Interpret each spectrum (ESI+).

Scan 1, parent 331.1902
95.0859 14 C7H11+
97.0653 20 C6H9O+
119.0860 16 C9H11+
121.1013 20 C9H13+
133.1011 15 C10H13+
157.1010 16
169.1015 14 C13H13+
171.1168 23 C13H15+
179.0703 16 C10H11O3+
183.1163 12
187.1121 12 C13H15O+
197.1325 16 C15H17+
211.1121 15 C15H15O+
211.1487 12 C16H19+
225.1641 13 C17H21+
229.1226 14 C15H17O2+
253.1224 13 C17H17O2+ loss of C3H10O2
253.1591 13 C18H21O+ loss of C2H6O3
257.1541 16 C17H21O2+ loss of C3H6O2
267.1746 21 C19H23O+ loss of CH2O2 + H2O
271.1681 17
275.1271 23
285.1487 17 C18H21O3+ loss of C2H6O
285.1851 39 C19H25O2+ loss of CH2O2
295.1698 18 C20H23O2+ loss of 2 H2O
313.1439 17
313.1799 60 C20H25O3+ loss of H2O
331.1904 100 C20H27O4+ (precursor)
-> Composition C20H27O4+; not identified further. Elutes at 8.6 min.

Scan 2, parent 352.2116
86.0971 85
95.0860 17 C7H11+
107.0859 13 C8H11+
119.0860 16 C9H11+
121.1014 26 C9H13+
123.0809 14 C8H11O+
133.1013 17 C10H13+
147.1168 21 C11H15+
159.1169 15 C12H15+
165.0911 30 C10H13O2+
171.1174 14 C13H15+
193.1217 22
243.1392 15 C16H19O2+
243.1731 14
257.1545 18 C17H21O2+ loss of C2H9NO3
271.1696 34 C18H23O2+ loss of CH7NO3
275.1288 14 C16H19O4+ loss of C3H11NO
275.1643 26 C17H23O3+ loss of C2H7NO2
289.1441 18 C17H21O4+ loss of C2H9NO
289.1801 51 C18H25O3+ loss of CH5NO2
299.1639 22
303.1227 13
303.1591 21 C18H23O4+ loss of CH7NO
317.1750 100 C19H25O4+ loss of H2O + NH3
317.2119 19
335.1481 34
335.1855 72 C19H27O5+ loss of NH3
352.2149 56 C19H30NO5+ (precursor)
-> Composition C19H30NO5+; not identified further. Elutes at 8.7 min.

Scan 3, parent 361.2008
81.0705 16 C6H9+
93.0705 17 C7H9+
95.0861 20 C7H11+
107.0860 32 C8H11+
109.0652 17 C7H9O+
119.0859 20 C9H11+
121.1015 19 C9H13+
133.1018 25 C10H13+
143.0860 19 C11H11+
145.1015 20
157.1015 17
159.1170 24 C12H15+
171.1171 18 C13H15+
185.1331 17 C14H17+
209.1328 17 C16H17+
237.1642 17 C18H21+
255.1394 20 C17H19O2+
269.1536 18 C18H21O2+ loss of C3H8O3
283.1694 29 C19H23O2+ loss of C2H6O3
297.1483 16
297.1847 31
301.1807 23 C19H25O3+ loss of C2H4O2
315.1588 20
315.1960 26 C20H27O3+ loss of CH2O2
325.1805 24 C21H25O3+ loss of 2 H2O
343.1533 26
343.1913 45 C21H27O4+ loss of H2O
361.2008 100 C21H29O5+ (precursor)
-> Composition C21H29O5+; not identified further. Elutes at 8.7 min.

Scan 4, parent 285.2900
81.0704 1
86.0971 1
95.0861 2
109.1017 2
183.1743 2
225.1272 1
226.2166 45 C14H28NO+ loss of C3H9N
239.1452 1
240.2323 100 C15H30NO+ loss of C2H7N
267.1381 1
285.2900 53 C17H37N2O+ (precursor)
-> Ion C17H37N2O+, likely [M+H]+ of C17H36N2O; structure open. Elutes at 8.7 min.
Candidates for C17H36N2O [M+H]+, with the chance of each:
N-[3-(Dimethylamino)propyl]dodecanamide, CCCCCCCCCCCC(=O)NCCCN(C)C: 0.17
other: 0.83

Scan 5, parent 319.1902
95.0861 16 C7H11+
105.0703 18 C8H9+
107.0860 19 C8H11+
119.0860 23 C9H11+
121.1014 18 C9H13+
131.0857 15 C10H11+
133.1012 16 C10H13+
145.1013 20
157.1016 25
159.1168 21 C12H15+
161.0964 15 C11H13O+
171.1170 22 C13H15+
173.0962 17 C12H13O+
173.1327 17 C13H17+
175.1122 15 C12H15O+
185.1324 21 C14H17+
199.1120 22 C14H15O+
213.1284 21 C15H17O+
213.1645 16 C16H21+
241.1230 15 C16H17O2+ loss of C3H10O2
255.1741 20
259.1696 22 C17H23O2+ loss of C2H4O2
273.1512 22
273.1842 30
283.1697 20 C19H23O2+ loss of 2 H2O
301.1441 26
301.1805 61 C19H25O3+ loss of H2O
319.1909 100 C19H27O4+ (precursor)
-> Composition C19H27O4+; not identified further. Elutes at 8.7 min.

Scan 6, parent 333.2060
93.0704 28 C7H9+
95.0859 35 C7H11+
107.0858 40 C8H11+
109.0653 34 C7H9O+
119.0861 37 C9H11+
133.1011 29 C10H13+
145.1014 41
157.1013 45
159.1170 40 C12H15+
171.1172 44 C13H15+
173.0967 32 C12H13O+
173.1322 34 C13H17+
185.1325 44 C14H17+
209.1327 39
213.1280 33 C15H17O+
231.1000 32
241.1230 41
255.1396 30 C17H19O2+ loss of C3H10O2
269.1555 32 C18H21O2+ loss of C2H8O2
273.1490 41 C17H21O3+ loss of C3H8O
273.1830 37
287.1645 41 C18H23O3+ loss of C2H6O
287.2003 34
297.1850 53 C20H25O2+ loss of 2 H2O
301.1435 31
315.1590 69
315.1958 100 C20H27O3+ loss of H2O
333.2063 99 C20H29O4+ (precursor)
-> Composition C20H29O4+; not identified further. Elutes at 8.8 min.

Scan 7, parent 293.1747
95.0862 16 C7H11+
109.0651 19 C7H9O+
111.0442 16 C6H7O2+
113.0600 14 C6H9O2+
119.0855 19 C9H11+
121.1014 41 C9H13+
133.1013 16 C10H13+
145.1018 20
147.1172 14 C11H15+
149.0959 14 C10H13O+
153.0548 91 C8H9O3+
155.0707 17 C8H11O3+
159.1170 20 C12H15+
173.0963 16 C12H13O+
173.1326 21 C13H17+
179.1071 16 C11H15O2+
187.1127 16 C13H15O+
187.1482 22 C14H19+
189.1273 20 C13H17O+
191.1068 24 C12H15O2+
215.1080 14 C14H15O2+ loss of C3H10O2
215.1433 21 C15H19O+ loss of C2H6O3
229.1586 32 C16H21O+ loss of CH2O2 + H2O
233.1534 18 C15H21O2+ loss of C2H4O2
247.1693 37 C16H23O2+ loss of CH2O2
257.1540 26 C17H21O2+ loss of 2 H2O
275.1643 100 C17H23O3+ loss of H2O
293.1750 53 C17H25O4+ (precursor)
-> Composition C17H25O4+; not identified further. Elutes at 8.8 min.

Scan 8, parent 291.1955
97.0653 100 C6H9O+
107.0862 9 C8H11+
119.0857 10 C9H11+
122.0814 8
133.1013 8 C10H13+
135.0805 8 C9H11O+
137.0961 8 C9H13O+
145.1013 11
147.1171 9 C11H15+
157.1015 8
159.1171 10 C12H15+
161.0960 9 C11H13O+
171.1170 13 C13H15+
173.1327 9 C13H17+
175.1117 12 C12H15O+
189.1280 12 C13H17O+
213.1279 8 C15H17O+ loss of C3H10O2
215.1433 16 C15H19O+ loss of C3H8O2
227.1434 8 C16H19O+ loss of C2H8O2
229.1586 8 C16H21O+ loss of C2H6O2
231.1380 11 C15H19O2+ loss of C3H8O
243.2513 39
245.1538 12 C16H21O2+ loss of C2H6O
245.1904 9 C17H25O+ loss of CH2O2
255.1741 11
273.1495 12
273.1847 92
291.1954 34 C18H27O3+ (precursor)
-> Composition C18H27O3+; not identified further. Elutes at 8.8 min.

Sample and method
Source given for the study: environmental samples
Mass spectrometer: Q Exactive
Study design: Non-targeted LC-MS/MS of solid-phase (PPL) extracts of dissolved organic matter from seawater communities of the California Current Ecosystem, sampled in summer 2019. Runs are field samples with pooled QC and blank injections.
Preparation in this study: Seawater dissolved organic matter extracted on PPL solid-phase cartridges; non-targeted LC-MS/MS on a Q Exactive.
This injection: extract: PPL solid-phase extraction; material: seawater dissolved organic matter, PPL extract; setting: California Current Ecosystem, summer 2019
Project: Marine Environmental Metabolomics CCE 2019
